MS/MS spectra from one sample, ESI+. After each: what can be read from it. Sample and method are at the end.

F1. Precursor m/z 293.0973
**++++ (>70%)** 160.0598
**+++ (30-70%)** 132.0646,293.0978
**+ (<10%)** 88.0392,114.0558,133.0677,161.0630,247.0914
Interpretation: Putatively EDTA (C10H16N2O8, [M+H]+): O=C(O)CN(CCN(CC(=O)O)CC(=O)O)CC(=O)O. (Organic acids and derivatives / Carboxylic acids and derivatives). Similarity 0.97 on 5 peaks. Eluted at 0.3 min.
Annotated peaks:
- 293.0978: C10H17N2O8+ precursor
- 247.0914: C9H15N2O6+ (loss of CH2O2)
- 160.0598: C6H10NO4+ (*CCN(CC(=O)O)CC(=O)O)
- 132.0646: C5H10NO3+
- 114.0558: C5H8NO2+
- 88.0392: C3H6NO2+

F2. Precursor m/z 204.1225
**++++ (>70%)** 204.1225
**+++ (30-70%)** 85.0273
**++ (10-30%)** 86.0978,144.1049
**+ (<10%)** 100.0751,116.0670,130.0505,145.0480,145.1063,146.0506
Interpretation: The ion is C9H18NO4+. Eluted at 0.3 min.
Annotated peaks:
- 204.1225: C9H18NO4+ precursor
- 145.0480: C6H9O4+ (loss of C3H9N)
- 130.0505: C5H8NO3+ (loss of C4H10O)
- 100.0751: C5H10NO+
- 86.0978: C5H12N+
- 85.0273: C4H5O2+

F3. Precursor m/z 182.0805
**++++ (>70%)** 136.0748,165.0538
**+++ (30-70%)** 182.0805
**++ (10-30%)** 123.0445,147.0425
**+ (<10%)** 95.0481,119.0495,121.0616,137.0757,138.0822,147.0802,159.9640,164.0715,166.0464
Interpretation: C9H11NO3, seen as [M+H]+. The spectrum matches Tyrosine, NC(Cc1ccc(O)cc1)C(=O)O (MSI level 2). A positional isomer or stereoisomer could give the same spectrum. (Carboxylic acids and derivatives). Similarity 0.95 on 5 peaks. Eluted at 0.4 min.
Annotated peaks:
- 182.0805: C9H12NO3+ precursor
- 165.0538: C9H9O3+ (loss of NH3)
- 147.0425: C9H7O2+ (loss of H2O + NH3)
- 136.0748: C8H10NO+ (loss of CH2O2)
- 123.0445: C7H7O2+ (loss of C2H5NO)
- 119.0495: C8H7O+ (loss of CH5NO2)

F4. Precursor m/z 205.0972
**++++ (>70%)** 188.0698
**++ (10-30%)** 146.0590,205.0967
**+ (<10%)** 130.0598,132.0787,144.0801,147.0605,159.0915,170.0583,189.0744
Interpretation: Level 2: Tryptophan | C11H12N2O2 | [M+H]+ | NC(Cc1c[nH]c2ccccc12)C(=O)O The spectrum does not separate it from O=C(O)CNCc1c[nH]c2ccccc12. Class: Organoheterocyclic compounds > Indoles and derivatives. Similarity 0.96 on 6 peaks. Eluted at 1.4 min.
Annotated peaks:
- 205.0967: C11H13N2O2+ precursor
- 188.0698: C11H10NO2+ (loss of NH3)
- 170.0583: C11H8NO+ (loss of H2O + NH3)
- 159.0915: C10H11N2+ (loss of CH2O2)
- 146.0590: C9H8NO+ (loss of C2H5NO)
- 144.0801: C10H10N+ (loss of CH3NO2)

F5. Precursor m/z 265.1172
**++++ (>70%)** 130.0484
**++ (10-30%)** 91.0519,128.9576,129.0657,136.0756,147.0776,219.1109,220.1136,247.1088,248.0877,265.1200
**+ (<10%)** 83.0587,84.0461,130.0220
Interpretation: Formula C13H16N2O4, ion [M+H]+. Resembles Phenylacetylglutamine (NC(=O)CCC(NC(=O)Cc1ccccc1)C(=O)O) but not peak for peak; possibly an isomer. (Organic acids and derivatives / Carboxylic acids and derivatives). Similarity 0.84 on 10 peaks. Eluted at 2.2 min.
Annotated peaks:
- 265.1200: C13H17N2O4+ precursor
- 247.1088: C13H15N2O3+ (loss of H2O)
- 219.1109: C12H15N2O2+ (loss of CH2O2)
- 147.0776: C5H11N2O3+
- 136.0756: C8H10NO+
- 130.0484: C5H8NO3+
- 129.0657: C5H9N2O2+
- 91.0519: C2H7N2O2+
- 84.0461: C4H6NO+
- 83.0587: C4H7N2+

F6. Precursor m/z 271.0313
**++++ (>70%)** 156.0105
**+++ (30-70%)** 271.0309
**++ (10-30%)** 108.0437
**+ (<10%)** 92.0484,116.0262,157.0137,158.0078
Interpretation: C9H10N4O2S2, seen as [M+H]+. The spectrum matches sulfamethizole, S(=O)(=O)(Nc1nnc(C)s1)c1ccc(N)cc1 (MSI level 2). Belongs to Benzene and substituted derivatives. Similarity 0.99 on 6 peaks. Eluted at 2.5 min.
Annotated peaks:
- 271.0309: C9H11N4O2S2+ precursor
- 158.0078: C6H8NS2+
- 156.0105: C6H6NO2S+ (*S(=O)(=O)c1ccc(N)cc1)
- 108.0437: C6H6NO+
- 92.0484: C6H6N+ (*c1ccc(N)cc1)

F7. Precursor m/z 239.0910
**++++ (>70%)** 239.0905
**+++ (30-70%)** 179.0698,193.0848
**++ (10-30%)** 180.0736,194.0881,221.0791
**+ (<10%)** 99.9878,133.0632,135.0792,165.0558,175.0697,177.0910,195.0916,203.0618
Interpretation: C12H15O5+; most likely C12H14O5 as [M+H]+. No structure assigned. Eluted at 2.7 min.
Structure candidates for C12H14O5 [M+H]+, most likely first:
- 3-carboxy-4-methyl-5-propylene-2-furanpropanoic acid, CC=Cc1oc(CCC(=O)O)c(C(=O)O)c1C (35%)
- 3,4-dimethyl-5-carboxyethyl-2-furanacrylic acid, Cc1c(C=CC(=O)O)oc(CCC(=O)O)c1C (14%)
- CC1=CC(=O)C(CC(=O)O)(CC(=O)O)C(C)=C1 (4%)
- CC1=CC=C(C)C(CC(=O)O)(CC(=O)O)C1=O (3%)
- something else (44%)
Annotated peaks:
- 239.0905: C12H15O5+ precursor
- 221.0791: C12H13O4+ (loss of H2O)
- 193.0848: C11H13O3+ (loss of CH2O2)
- 179.0698: C10H11O3+ (loss of C2H4O2)
- 177.0910: C11H13O2+ (loss of CH2O3)
- 165.0558: C9H9O3+ (loss of C3H6O2)

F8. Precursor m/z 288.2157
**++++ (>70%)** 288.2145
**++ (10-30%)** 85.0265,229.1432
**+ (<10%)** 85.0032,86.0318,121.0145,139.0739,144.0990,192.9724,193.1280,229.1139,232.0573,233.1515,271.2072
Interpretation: The ion is C15H30NO4+. Likely class: Fatty Acyls. Eluted at 3.1 min.
Annotated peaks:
- 288.2145: C15H30NO4+ precursor
- 229.1432: C12H21O4+ (loss of C3H9N)
- 139.0739: C8H11O2+
- 85.0265: C4H5O2+

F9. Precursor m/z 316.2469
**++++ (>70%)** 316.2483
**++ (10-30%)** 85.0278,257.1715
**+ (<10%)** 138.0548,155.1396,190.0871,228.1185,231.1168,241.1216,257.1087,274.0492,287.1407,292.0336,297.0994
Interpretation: Lipid: CAR 10:0 (C17H33NO4, [M+H]+). Eluted at 3.5 min.
Annotated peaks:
- 316.2483: C17H34NO4+ precursor
- 138.0548: C7H8NO2+
- 85.0278: C4H5O2+

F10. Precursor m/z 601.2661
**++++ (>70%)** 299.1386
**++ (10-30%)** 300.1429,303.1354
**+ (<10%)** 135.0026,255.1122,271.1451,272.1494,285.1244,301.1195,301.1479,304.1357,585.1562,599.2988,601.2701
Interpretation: The ion is C33H37N4O7+. Likely class: Tetrapyrroles and derivatives. Eluted at 3.6 min.
Annotated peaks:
- 601.2701: C33H37N4O7+ precursor
- 299.1386: C17H19N2O3+

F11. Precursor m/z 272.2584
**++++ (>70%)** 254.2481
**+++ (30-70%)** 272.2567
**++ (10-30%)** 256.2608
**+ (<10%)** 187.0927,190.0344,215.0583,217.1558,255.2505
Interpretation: The ion is C16H34NO2+. Eluted at 3.7 min.
Annotated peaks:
- 272.2567: C16H34NO2+ precursor
- 254.2481: C16H32NO+ (loss of H2O)

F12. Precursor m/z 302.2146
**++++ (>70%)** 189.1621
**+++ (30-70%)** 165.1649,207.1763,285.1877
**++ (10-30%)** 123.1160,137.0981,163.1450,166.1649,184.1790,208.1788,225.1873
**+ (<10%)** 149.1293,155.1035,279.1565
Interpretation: The ion is C16H32NO2S+. Eluted at 3.8 min.
Annotated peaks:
- 285.1877: C16H29O2S+ (loss of NH3)
- 225.1873: C14H25O2+ (loss of C2H7NS)
- 207.1763: C14H23O+ (loss of C2H9NOS)
- 189.1621: C14H21+
- 165.1649: C12H21+
- 123.1160: C9H15+

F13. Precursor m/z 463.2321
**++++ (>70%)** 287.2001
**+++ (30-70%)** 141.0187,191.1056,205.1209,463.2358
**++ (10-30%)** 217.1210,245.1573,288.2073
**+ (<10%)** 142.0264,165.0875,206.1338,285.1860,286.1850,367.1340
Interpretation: The ion is C25H35O8+. Eluted at 3.8 min.
Annotated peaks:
- 463.2358: C25H35O8+ precursor
- 287.2001: C19H27O2+
- 285.1860: C19H25O2+
- 217.1210: C14H17O2+
- 205.1209: C13H17O2+
- 191.1056: C12H15O2+
- 141.0187: C6H5O4+

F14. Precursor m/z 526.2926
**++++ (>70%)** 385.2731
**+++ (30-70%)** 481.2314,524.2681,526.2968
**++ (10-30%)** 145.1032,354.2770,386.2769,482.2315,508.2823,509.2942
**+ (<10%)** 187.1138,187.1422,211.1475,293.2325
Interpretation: Fragments are those of a lysophosphatidylethanolamine. Mass fits LPE 22:6, C27H44NO7P, as [M+H]+. Eluted at 4.2 min.
Annotated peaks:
- 526.2968: C27H45NO7P+ precursor
- 508.2823: C27H43NO6P+ (loss of H2O)
- 482.2315: C24H37NO7P+ (loss of C3H8)
- 481.2314: C25H38O7P+ (loss of C2H7N)
- 385.2731: C25H37O3+
- 187.1138: C13H15O+

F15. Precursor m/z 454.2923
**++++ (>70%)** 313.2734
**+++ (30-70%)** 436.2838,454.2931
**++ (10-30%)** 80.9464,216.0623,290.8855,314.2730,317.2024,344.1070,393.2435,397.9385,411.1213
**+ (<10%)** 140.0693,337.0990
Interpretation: [M+H]+ of LPE 16:0, C21H44NO7P (rule-based lipid annotation). Eluted at 4.3 min.
Annotated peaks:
- 454.2931: C21H45NO7P+ precursor
- 436.2838: C21H43NO6P+ (loss of H2O)
- 393.2435: C19H38O6P+ (loss of C2H7NO)
- 313.2734: C19H37O3+
- 216.0623: C5H15NO6P+
- 140.0693: C7H10NO2+

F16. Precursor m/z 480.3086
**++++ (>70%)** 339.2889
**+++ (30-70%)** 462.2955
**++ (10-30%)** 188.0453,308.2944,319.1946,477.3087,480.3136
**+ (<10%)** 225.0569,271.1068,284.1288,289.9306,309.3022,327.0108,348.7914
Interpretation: [M+H]+ of LPE 18:1, C23H46NO7P (rule-based lipid annotation). Eluted at 4.4 min.
Annotated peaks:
- 480.3136: C23H47NO7P+ precursor
- 462.2955: C23H45NO6P+ (loss of H2O)
- 339.2889: C21H39O3+
- 308.2944: C20H38NO+
- 284.1288: C10H23NO6P+
- 188.0453: C7H11NO3P+

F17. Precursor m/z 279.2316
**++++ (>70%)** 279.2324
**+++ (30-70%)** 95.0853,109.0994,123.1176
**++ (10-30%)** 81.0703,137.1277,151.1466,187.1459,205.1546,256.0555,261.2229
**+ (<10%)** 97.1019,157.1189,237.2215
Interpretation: The ion is C18H31O2+. Eluted at 5.0 min.
Annotated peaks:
- 279.2324: C18H31O2+ precursor
- 261.2229: C18H29O+ (loss of H2O)
- 237.2215: C16H29O+ (loss of C2H2O)
- 151.1466: C11H19+
- 123.1176: C9H15+
- 109.0994: C8H13+
- 97.1019: C7H13+
- 95.0853: C7H11+
- 81.0703: C6H9+

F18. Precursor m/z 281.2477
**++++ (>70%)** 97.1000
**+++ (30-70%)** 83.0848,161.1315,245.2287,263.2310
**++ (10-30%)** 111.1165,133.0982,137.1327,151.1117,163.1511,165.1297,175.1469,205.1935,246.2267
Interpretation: The ion is C18H33O2+. Eluted at 5.3 min.
Annotated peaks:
- 245.2287: C18H29+ (loss of 2 H2O)
- 205.1935: C15H25+ (loss of C3H8O2)
- 151.1117: C10H15O+
- 137.1327: C10H17+
- 111.1165: C8H15+
- 97.1000: C7H13+
- 83.0848: C6H11+

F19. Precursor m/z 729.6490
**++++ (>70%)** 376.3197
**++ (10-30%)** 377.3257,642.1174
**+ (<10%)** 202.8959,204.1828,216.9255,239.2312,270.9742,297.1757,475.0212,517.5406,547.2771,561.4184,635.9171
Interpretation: Unknown. Eluted at 5.3 min.

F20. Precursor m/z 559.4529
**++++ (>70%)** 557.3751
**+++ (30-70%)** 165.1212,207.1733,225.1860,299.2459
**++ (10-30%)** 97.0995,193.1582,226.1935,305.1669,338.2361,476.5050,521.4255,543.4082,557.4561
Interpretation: Not annotated. Eluted at 5.3 min.

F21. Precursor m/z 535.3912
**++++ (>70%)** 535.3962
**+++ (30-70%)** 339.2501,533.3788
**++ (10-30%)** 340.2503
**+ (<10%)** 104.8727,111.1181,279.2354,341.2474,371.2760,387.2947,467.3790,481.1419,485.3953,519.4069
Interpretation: C29H49F2N6O+ fits the precursor and fragments; [M+H]+ of C29H48F2N6O. Structure not assigned. Eluted at 5.3 min.
Annotated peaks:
- 535.3962: C29H49F2N6O+ precursor
- 485.3953: C28H49N6O+ (loss of CF2)
- 279.2354: C13H29F2N4+
- 111.1181: C8H15+

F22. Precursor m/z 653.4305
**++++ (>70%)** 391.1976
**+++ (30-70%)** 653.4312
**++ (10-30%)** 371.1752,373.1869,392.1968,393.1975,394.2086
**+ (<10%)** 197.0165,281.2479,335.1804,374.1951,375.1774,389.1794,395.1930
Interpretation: Not annotated. Eluted at 6.0 min.

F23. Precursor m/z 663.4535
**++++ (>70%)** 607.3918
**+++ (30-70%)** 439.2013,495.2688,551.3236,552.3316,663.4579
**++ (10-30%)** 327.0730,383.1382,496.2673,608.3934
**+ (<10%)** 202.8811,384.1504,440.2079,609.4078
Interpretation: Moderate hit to Tris(2,4-di-tert-butylphenyl)phosphate, CC(C)(C)c1ccc(OP(=O)(Oc2ccc(C(C)(C)C)cc2C(C)(C)C)Oc2ccc(C(C)(C)C)cc2C(C)(C)C)c(C(C)(C)C)c1; C42H63O4P as [M+H]+. The formula is firmer than the structure. Class: Organic phosphoric acids and derivatives. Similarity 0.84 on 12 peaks. Eluted at 6.3 min.
Annotated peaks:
- 663.4579: C42H64O4P+ precursor
- 607.3918: C38H56O4P+ (loss of C4H8)
- 495.2688: C30H40O4P+
- 439.2013: C26H32O4P+
- 383.1382: C22H24O4P+

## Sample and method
Species: Homo sapiens
Acquired on: maXis
Preparation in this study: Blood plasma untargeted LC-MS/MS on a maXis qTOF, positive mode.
Run details: clinical group: before antibiotics; method: LC-MS/MS positive mode maXis; time: 060 min after dosing; material: blood plasma; treatment: probe drugs (omeprazole, dextromethorphan, caffeine, midazolam)
Data set: INN - Drug Metabolism Blood
Keywords: blood, human, mass spectrometry, metabolomics, untargeted, drug metabolism
Repository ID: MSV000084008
